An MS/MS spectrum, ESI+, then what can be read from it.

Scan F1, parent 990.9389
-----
575.499 [78];
577.514 [71];
603.531 [135];
605.546 [75] (C39H73O4+);
631.562 [115];
633.579 [324] (C41H77O4+);
635.594 [95] (C41H79O4+);
659.595 [175];
932.859 [999] (C59H114NO6+ (C4H10 lost));
990.936 [486] (C63H124NO6+ (precursor))
-----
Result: Composition C63H124NO6+; not identified further. Class: Glycerolipids. Retention 670 s.

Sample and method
Species: Homo sapiens
Study design: Human plasma lipidomics after dietary interventions: a saturated versus monounsaturated fat diet for 4 weeks, or overfeeding for 2 weeks. Runs are mostly individual plasma samples plus reference pooled samples.
Material: plasma
Title: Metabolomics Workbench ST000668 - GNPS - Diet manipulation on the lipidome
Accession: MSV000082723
